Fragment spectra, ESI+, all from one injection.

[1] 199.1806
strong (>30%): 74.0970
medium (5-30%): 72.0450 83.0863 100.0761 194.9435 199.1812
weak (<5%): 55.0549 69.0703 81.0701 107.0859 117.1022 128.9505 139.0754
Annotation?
C11H23N2O+; most likely C11H22N2O as [M+H]+. No structure assigned. Class: Organic carbonic acids and derivatives. Observed at 0.4 min.
Possible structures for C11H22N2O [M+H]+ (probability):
3-cyclohexyl-1,1-diethylurea, CCN(CC)C(=O)NC1CCCCC1 (20%)
none of these (80%)
Peak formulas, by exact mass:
69.0703 C5H9+
72.0450 C3H6NO+
74.0970 C4H12N+
83.0863 C6H11+
100.0761 C5H10NO+ loss of C6H13N
199.1812 C11H23N2O+ precursor

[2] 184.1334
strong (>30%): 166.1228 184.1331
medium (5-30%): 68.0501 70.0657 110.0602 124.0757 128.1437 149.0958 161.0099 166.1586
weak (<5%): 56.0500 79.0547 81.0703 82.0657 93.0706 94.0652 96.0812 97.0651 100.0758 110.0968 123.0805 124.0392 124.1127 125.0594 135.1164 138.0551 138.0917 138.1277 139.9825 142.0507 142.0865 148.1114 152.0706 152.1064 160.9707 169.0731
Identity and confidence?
The ion is C10H18NO2+. Observed at 0.9 min.
Peak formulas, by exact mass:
56.0500 C3H6N+
68.0501 C4H6N+
70.0657 C4H8N+
79.0547 C6H7+
81.0703 C6H9+
82.0657 C5H8N+
93.0706 C7H9+ loss of C3H9NO2
94.0652 C6H8N+ loss of C4H10O2
96.0812 C6H10N+ loss of C4H8O2
97.0651 C6H9O+ loss of C4H9NO
100.0758 C5H10NO+ loss of C5H8O
110.0602 C6H8NO+ loss of C4H10O
110.0968 C7H12N+ loss of C3H6O2
123.0805 C8H11O+ loss of C2H7NO
124.0757 C7H10NO+ loss of C3H8O
124.1127 C8H14N+ loss of C2H4O2
125.0594 C7H9O2+ loss of C3H9N
128.1437 C8H18N+ loss of C2O2
138.0917 C8H12NO+ loss of C2H6O
138.1277 C9H16N+ loss of CH2O2
142.0865 C7H12NO2+ loss of C3H6
149.0958 C10H13O+ loss of H2O + NH3
166.1228 C10H16NO+ loss of H2O
184.1331 C10H18NO2+ precursor

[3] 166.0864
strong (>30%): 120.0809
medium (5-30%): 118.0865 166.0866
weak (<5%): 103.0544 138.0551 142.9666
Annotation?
The ion is C9H12NO2+. Class: Carboxylic acids and derivatives. Observed at 1.0 min.
Peak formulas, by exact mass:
120.0809 C8H10N+ loss of CH2O2
166.0866 C9H12NO2+ precursor

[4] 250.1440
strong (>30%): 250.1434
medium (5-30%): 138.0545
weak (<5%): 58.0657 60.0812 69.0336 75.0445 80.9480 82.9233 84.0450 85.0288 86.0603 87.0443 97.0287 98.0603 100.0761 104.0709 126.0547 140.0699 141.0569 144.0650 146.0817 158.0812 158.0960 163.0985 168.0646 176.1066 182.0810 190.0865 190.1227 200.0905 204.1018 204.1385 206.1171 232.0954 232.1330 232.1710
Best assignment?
The ion is C14H20NO3+. Observed at 0.7 min.
Peak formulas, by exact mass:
58.0657 C3H8N+
60.0812 C3H10N+
69.0336 C4H5O+
75.0445 C3H7O2+
84.0450 C4H6NO+
85.0288 C4H5O2+
86.0603 C4H8NO+
87.0443 C4H7O2+
97.0287 C5H5O2+
98.0603 C5H8NO+
100.0761 C5H10NO+
104.0709 C4H10NO2+
126.0547 C6H8NO2+
138.0545 C7H8NO2+
144.0650 C6H10NO3+
146.0817 C6H12NO3+
158.0812 C7H12NO3+ loss of C7H8
158.0960 C11H12N+ loss of C3H8O3
176.1066 C11H14NO+ loss of C3H6O2
182.0810 C9H12NO3+ loss of C5H8
190.0865 C11H12NO2+ loss of C3H8O
190.1227 C12H16NO+ loss of C2H4O2
204.1018 C12H14NO2+ loss of C2H6O
204.1385 C13H18NO+ loss of CH2O2
206.1171 C12H16NO2+ loss of C2H4O
232.1330 C14H18NO2+ loss of H2O
250.1434 C14H20NO3+ precursor

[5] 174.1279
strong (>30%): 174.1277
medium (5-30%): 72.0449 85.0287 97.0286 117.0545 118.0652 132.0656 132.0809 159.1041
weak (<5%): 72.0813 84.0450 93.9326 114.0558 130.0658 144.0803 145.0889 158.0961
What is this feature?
The ion is C12H16N+. Observed at 0.7 min.
Possible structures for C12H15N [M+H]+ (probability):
2,2,4-Trimethyl-1,2-dihydroquinoline, CC1=CC(C)(C)Nc2ccccc21 (11%)
3-(2-methylpropyl)-1H-indole, CC(C)Cc1c[nH]c2ccccc12 (4%)
3-butyl-1H-indole, CCCCc1c[nH]c2ccccc12 (3%)
none of these (82%)
Peak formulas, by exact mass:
72.0813 C4H10N+
118.0652 C8H8N+ loss of C4H8
130.0658 C9H8N+ loss of C3H8
132.0809 C9H10N+ loss of C3H6
144.0803 C10H10N+ loss of C2H6
145.0889 C10H11N+•
158.0961 C11H12N+ loss of CH4
159.1041 C11H13N+•
174.1277 C12H16N+ precursor

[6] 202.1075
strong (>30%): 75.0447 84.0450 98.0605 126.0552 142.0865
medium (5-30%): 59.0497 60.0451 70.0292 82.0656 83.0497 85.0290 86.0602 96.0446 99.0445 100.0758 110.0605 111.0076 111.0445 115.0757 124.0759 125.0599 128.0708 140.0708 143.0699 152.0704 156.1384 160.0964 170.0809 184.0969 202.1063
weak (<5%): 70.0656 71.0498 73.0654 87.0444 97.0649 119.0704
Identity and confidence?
The ion is C9H16NO4+. Observed at 1.4 min.
Peak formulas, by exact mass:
59.0497 C3H7O+
60.0451 C2H6NO+
70.0292 C3H4NO+
75.0447 C3H7O2+
82.0656 C5H8N+
83.0497 C5H7O+
84.0450 C4H6NO+
85.0290 C4H5O2+
86.0602 C4H8NO+
87.0444 C4H7O2+
96.0446 C5H6NO+
97.0649 C6H9O+
98.0605 C5H8NO+
99.0445 C5H7O2+
100.0758 C5H10NO+
110.0605 C6H8NO+ loss of C3H8O3
111.0076 C5H3O3+ loss of C4H13NO
111.0445 C6H7O2+ loss of C3H9NO2
115.0757 C6H11O2+ loss of C3H5NO2
119.0704 C5H11O3+ loss of C4H5NO
124.0759 C7H10NO+ loss of C2H6O3
125.0599 C7H9O2+ loss of C2H7NO2
126.0552 C6H8NO2+ loss of C3H8O2
128.0708 C6H10NO2+ loss of C3H6O2
140.0708 C7H10NO2+ loss of C2H6O2
142.0865 C7H12NO2+ loss of C2H4O2
143.0699 C7H11O3+ loss of C2H5NO
152.0704 C8H10NO2+ loss of CH6O2
160.0964 C7H14NO3+ loss of C2H2O
170.0809 C8H12NO3+ loss of CH4O
184.0969 C9H14NO3+ loss of H2O
202.1063 C9H16NO4+ precursor

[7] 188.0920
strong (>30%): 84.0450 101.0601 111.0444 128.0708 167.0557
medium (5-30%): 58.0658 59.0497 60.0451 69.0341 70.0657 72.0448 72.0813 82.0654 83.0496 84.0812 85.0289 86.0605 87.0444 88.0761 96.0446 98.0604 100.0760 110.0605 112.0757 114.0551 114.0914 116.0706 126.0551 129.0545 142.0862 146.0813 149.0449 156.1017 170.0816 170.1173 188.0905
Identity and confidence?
The ion is C8H14NO4+. Class: Organooxygen compounds. Observed at 0.6 min.
Possible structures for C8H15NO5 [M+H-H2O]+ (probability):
2-(Acetylamino)-2,6-Dideoxy-Alpha-Galactopyranose, CC(=O)NC1C(O)OC(C)C(O)C1O (30%)
3-acetamido-3,6-dideoxy-glucose, CC(=O)NC1C(O)C(C)OC(O)C1O (17%)
none of these (53%)
Peak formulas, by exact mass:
58.0658 C3H8N+
59.0497 C3H7O+
60.0451 C2H6NO+
69.0341 C4H5O+
70.0657 C4H8N+
72.0448 C3H6NO+
72.0813 C4H10N+
82.0654 C5H8N+
83.0496 C5H7O+
84.0450 C4H6NO+
84.0812 C5H10N+
85.0289 C4H5O2+
86.0605 C4H8NO+
87.0444 C4H7O2+
88.0761 C4H10NO+
96.0446 C5H6NO+ loss of C3H8O3
98.0604 C5H8NO+ loss of C3H6O3
100.0760 C5H10NO+ loss of C3H4O3
101.0601 C5H9O2+ loss of C3H5NO2
110.0605 C6H8NO+ loss of C2H6O3
111.0444 C6H7O2+ loss of C2H7NO2
112.0757 C6H10NO+ loss of C2H4O3
114.0551 C5H8NO2+ loss of C3H6O2
114.0914 C6H12NO+ loss of C2H2O3
116.0706 C5H10NO2+ loss of C3H4O2
126.0551 C6H8NO2+ loss of C2H6O2
128.0708 C6H10NO2+ loss of C2H4O2
129.0545 C6H9O3+ loss of C2H5NO
142.0862 C7H12NO2+ loss of CH2O2
146.0813 C6H12NO3+ loss of C2H2O
170.0816 C8H12NO3+ loss of H2O
188.0905 C8H14NO4+ precursor

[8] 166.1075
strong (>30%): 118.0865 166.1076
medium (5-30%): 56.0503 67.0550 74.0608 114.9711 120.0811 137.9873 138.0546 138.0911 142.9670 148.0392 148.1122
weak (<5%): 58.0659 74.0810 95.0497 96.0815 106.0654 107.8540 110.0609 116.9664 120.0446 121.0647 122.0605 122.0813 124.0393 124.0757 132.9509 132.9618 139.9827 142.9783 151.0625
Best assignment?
The ion is C6H16NO4+. Observed at 1.2 min.
Possible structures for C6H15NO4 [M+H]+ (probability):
2-hydroxy-N,N-bis(2-hydroxyethyl)ethanamine oxide, [O-][N+](CCO)(CCO)CCO (45%)
none of these (55%)
Peak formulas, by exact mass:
56.0503 C3H6N+
58.0659 C3H8N+
67.0550 C5H7+ loss of CH9NO4
74.0608 C3H8NO+ loss of C3H8O3
95.0497 C6H7O+ loss of H9NO3
118.0865 C5H12NO2+ loss of CH4O2
122.0813 C4H12NO3+ loss of C2H4O
166.1076 C6H16NO4+ precursor

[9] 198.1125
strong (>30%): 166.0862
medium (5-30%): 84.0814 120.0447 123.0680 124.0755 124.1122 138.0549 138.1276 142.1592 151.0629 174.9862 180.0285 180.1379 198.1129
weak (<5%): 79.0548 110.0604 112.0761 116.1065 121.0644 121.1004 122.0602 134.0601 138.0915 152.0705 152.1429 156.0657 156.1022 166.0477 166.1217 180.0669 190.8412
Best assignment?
C10H16NO3+; most likely C10H15NO3 as [M+H]+. No structure assigned. Observed at 1.3 min.
Peak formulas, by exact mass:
84.0814 C5H10N+
110.0604 C6H8NO+ loss of C4H8O2
120.0447 C7H6NO+ loss of C3H10O2
124.0755 C7H10NO+ loss of C3H6O2
124.1122 C8H14N+ loss of C2H2O3
134.0601 C8H8NO+ loss of C2H8O2
138.0549 C7H8NO2+ loss of C3H8O
151.0629 C8H9NO2+•
156.1022 C8H14NO2+ loss of C2H2O
166.0862 C9H12NO2+ loss of CH4O
198.1129 C10H16NO3+ precursor

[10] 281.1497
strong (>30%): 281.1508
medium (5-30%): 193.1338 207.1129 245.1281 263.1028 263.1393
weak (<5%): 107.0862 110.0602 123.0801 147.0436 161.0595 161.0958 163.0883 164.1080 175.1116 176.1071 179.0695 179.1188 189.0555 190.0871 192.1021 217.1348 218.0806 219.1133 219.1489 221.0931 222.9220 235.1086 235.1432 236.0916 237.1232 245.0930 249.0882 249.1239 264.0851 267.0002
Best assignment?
The ion is C14H21N2O4+. Observed at 1.4 min.
Peak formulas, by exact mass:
107.0862 C8H11+
110.0602 C6H8NO+
123.0801 C8H11O+
147.0436 C9H7O2+
161.0595 C10H9O2+
161.0958 C11H13O+
164.1080 C10H14NO+
175.1116 C12H15O+
176.1071 C11H14NO+
179.1188 C10H15N2O+
189.0555 C11H9O3+ loss of C3H12N2O
190.0871 C11H12NO2+ loss of C3H9NO2
192.1021 C11H14NO2+ loss of C3H7NO2
193.1338 C11H17N2O+ loss of C3H4O3
207.1129 C11H15N2O2+ loss of C3H6O2
217.1348 C13H17N2O+ loss of CH2O2 + H2O
219.1133 C12H15N2O2+ loss of C2H6O2
219.1489 C13H19N2O+ loss of CH2O3
221.0931 C11H13N2O3+ loss of C3H8O
235.1086 C12H15N2O3+ loss of C2H6O
236.0916 C12H14NO4+ loss of C2H7N
237.1232 C12H17N2O3+ loss of C2H4O
245.1281 C14H17N2O2+ loss of 2 H2O
249.1239 C13H17N2O3+ loss of CH4O
263.1393 C14H19N2O3+ loss of H2O
281.1508 C14H21N2O4+ precursor

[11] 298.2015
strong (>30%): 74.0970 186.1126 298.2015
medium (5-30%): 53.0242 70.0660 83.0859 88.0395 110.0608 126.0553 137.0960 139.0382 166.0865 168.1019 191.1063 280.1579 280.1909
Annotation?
The ion is C16H28NO4+. Observed at 1.4 min.
Peak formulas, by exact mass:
70.0660 C4H8N+
74.0970 C4H12N+
83.0859 C6H11+
88.0395 C3H6NO2+
110.0608 C6H8NO+
126.0553 C6H8NO2+
137.0960 C9H13O+
166.0865 C9H12NO2+
168.1019 C9H14NO2+
186.1126 C9H16NO3+
280.1909 C16H26NO3+ loss of H2O
298.2015 C16H28NO4+ precursor

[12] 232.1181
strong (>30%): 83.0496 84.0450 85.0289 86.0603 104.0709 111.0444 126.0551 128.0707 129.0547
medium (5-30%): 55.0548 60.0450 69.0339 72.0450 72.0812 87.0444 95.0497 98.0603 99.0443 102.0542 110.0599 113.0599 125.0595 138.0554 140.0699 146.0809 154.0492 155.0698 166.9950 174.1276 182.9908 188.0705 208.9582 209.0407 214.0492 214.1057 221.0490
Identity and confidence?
Tentative composition C10H18NO5+. Observed at 1.0 min.
Peak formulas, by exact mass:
55.0548 C4H7+
60.0450 C2H6NO+
69.0339 C4H5O+
72.0450 C3H6NO+
72.0812 C4H10N+
83.0496 C5H7O+
84.0450 C4H6NO+
85.0289 C4H5O2+
86.0603 C4H8NO+
87.0444 C4H7O2+
95.0497 C6H7O+
98.0603 C5H8NO+
99.0443 C5H7O2+
104.0709 C4H10NO2+
110.0599 C6H8NO+
111.0444 C6H7O2+
113.0599 C6H9O2+
125.0595 C7H9O2+
126.0551 C6H8NO2+
128.0707 C6H10NO2+
129.0547 C6H9O3+
138.0554 C7H8NO2+ loss of C3H10O3
146.0809 C6H12NO3+ loss of C4H6O2
155.0698 C8H11O3+ loss of C2H7NO2

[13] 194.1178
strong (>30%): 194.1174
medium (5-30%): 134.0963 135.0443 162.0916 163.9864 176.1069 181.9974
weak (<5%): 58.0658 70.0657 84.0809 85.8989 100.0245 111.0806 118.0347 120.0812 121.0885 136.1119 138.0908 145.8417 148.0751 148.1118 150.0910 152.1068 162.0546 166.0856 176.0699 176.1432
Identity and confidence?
The ion is C11H16NO2+. Observed at 0.7 min.
Peak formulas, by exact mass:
58.0658 C3H8N+
70.0657 C4H8N+
84.0809 C5H10N+
111.0806 C7H11O+ loss of C4H5NO
120.0812 C8H10N+ loss of C3H6O2
121.0885 C8H11N+•
134.0963 C9H12N+ loss of C2H4O2
135.0443 C8H7O2+ loss of C3H9N
136.1119 C9H14N+ loss of C2H2O2
138.0908 C8H12NO+ loss of C3H4O
148.0751 C9H10NO+ loss of C2H6O
148.1118 C10H14N+ loss of CH2O2
150.0910 C9H12NO+ loss of C2H4O
152.1068 C9H14NO+ loss of C2H2O
162.0916 C10H12NO+ loss of CH4O
176.1069 C11H14NO+ loss of H2O
194.1174 C11H16NO2+ precursor

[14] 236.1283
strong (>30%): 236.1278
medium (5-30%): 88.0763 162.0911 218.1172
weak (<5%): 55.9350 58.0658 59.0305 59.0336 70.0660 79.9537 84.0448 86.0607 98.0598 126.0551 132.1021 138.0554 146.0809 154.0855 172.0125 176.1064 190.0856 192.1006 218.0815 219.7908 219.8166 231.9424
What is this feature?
The ion is C13H18NO3+. Observed at 0.9 min.
Peak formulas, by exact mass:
58.0658 C3H8N+
70.0660 C4H8N+
84.0448 C4H6NO+
86.0607 C4H8NO+
88.0763 C4H10NO+
98.0598 C5H8NO+
126.0551 C6H8NO2+
132.1021 C6H14NO2+
138.0554 C7H8NO2+ loss of C6H10O
146.0809 C6H12NO3+ loss of C7H6
162.0911 C10H12NO+ loss of C3H6O2
218.1172 C13H16NO2+ loss of H2O
236.1278 C13H18NO3+ precursor

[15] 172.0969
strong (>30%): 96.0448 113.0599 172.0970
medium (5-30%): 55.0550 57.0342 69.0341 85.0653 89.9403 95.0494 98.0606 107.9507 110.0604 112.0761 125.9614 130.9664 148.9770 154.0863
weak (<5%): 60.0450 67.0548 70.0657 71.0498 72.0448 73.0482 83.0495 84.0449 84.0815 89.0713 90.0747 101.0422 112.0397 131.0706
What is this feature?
The ion is C8H14NO3+. Observed at 1.0 min.
Peak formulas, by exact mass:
55.0550 C4H7+
57.0342 C3H5O+
69.0341 C4H5O+
72.0448 C3H6NO+
85.0653 C5H9O+ loss of C3H5NO2
95.0494 C6H7O+ loss of C2H7NO2
96.0448 C5H6NO+ loss of C3H8O2
98.0606 C5H8NO+ loss of C3H6O2
110.0604 C6H8NO+ loss of C2H6O2
112.0761 C6H10NO+ loss of C2H4O2
113.0599 C6H9O2+ loss of C2H5NO
154.0863 C8H12NO2+ loss of H2O
172.0970 C8H14NO3+ precursor

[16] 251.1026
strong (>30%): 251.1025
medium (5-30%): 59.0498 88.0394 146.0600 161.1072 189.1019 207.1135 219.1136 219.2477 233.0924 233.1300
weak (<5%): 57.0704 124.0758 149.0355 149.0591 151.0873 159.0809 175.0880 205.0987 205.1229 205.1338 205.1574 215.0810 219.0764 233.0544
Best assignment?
The ion is C12H15N2O4+. Observed at 1.3 min.
Peak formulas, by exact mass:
57.0704 C4H9+
59.0498 C3H7O+
88.0394 C3H6NO2+
124.0758 C7H10NO+
146.0600 C9H8NO+
149.0355 C7H5N2O2+
151.0873 C8H11N2O+
159.0809 C11H11O+ loss of CH4N2O3
161.1072 C10H13N2+ loss of C2H2O4
175.0880 C10H11N2O+ loss of C2H4O3
189.1019 C11H13N2O+ loss of CH2O3
205.0987 C11H13N2O2+ loss of CH2O2
207.1135 C11H15N2O2+ loss of CO2
219.0764 C11H11N2O3+ loss of CH4O
233.0924 C12H13N2O3+ loss of H2O
251.1025 C12H15N2O4+ precursor

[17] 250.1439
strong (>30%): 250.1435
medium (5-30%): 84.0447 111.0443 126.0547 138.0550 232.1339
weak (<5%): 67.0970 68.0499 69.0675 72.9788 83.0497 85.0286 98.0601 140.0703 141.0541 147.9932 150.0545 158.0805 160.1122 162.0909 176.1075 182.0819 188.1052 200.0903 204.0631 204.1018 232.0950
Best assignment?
The ion is C14H20NO3+. Observed at 1.0 min.
Peak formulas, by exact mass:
68.0499 C4H6N+
83.0497 C5H7O+
84.0447 C4H6NO+
85.0286 C4H5O2+
98.0601 C5H8NO+
111.0443 C6H7O2+
126.0547 C6H8NO2+
138.0550 C7H8NO2+
140.0703 C7H10NO2+
141.0541 C7H9O3+
150.0545 C8H8NO2+
160.1122 C11H14N+ loss of C3H6O3
162.0909 C10H12NO+ loss of C4H8O2
176.1075 C11H14NO+ loss of C3H6O2
182.0819 C9H12NO3+ loss of C5H8
204.1018 C12H14NO2+ loss of C2H6O
232.1339 C14H18NO2+ loss of H2O
250.1435 C14H20NO3+ precursor

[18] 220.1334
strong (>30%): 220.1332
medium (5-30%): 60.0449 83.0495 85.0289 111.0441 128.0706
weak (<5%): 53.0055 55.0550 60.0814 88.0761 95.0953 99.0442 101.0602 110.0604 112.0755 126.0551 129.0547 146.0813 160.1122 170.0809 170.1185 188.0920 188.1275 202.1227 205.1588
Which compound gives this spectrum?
Tentative composition C13H18NO2+. Observed at 0.7 min.
Peak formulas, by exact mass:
55.0550 C4H7+
60.0449 C2H6NO+
60.0814 C3H10N+
83.0495 C5H7O+
85.0289 C4H5O2+
88.0761 C4H10NO+
99.0442 C5H7O2+
101.0602 C5H9O2+
110.0604 C6H8NO+
111.0441 C6H7O2+
112.0755 C6H10NO+
126.0551 C6H8NO2+ loss of C7H10
128.0706 C6H10NO2+ loss of C7H8
160.1122 C11H14N+ loss of C2H4O2
170.1185 C9H16NO2+ loss of C4H2
202.1227 C13H16NO+ loss of H2O
220.1332 C13H18NO2+ precursor

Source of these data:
Source given for the study: environmental samples
Mass spectrometer: Q Exactive HF
Preparation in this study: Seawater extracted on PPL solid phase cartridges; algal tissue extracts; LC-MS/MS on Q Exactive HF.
Run details: setting: kelp forest site 2; water position: Benthos; extract: PPL solid phase extraction; material: seawater dissolved organic matter
Dataset: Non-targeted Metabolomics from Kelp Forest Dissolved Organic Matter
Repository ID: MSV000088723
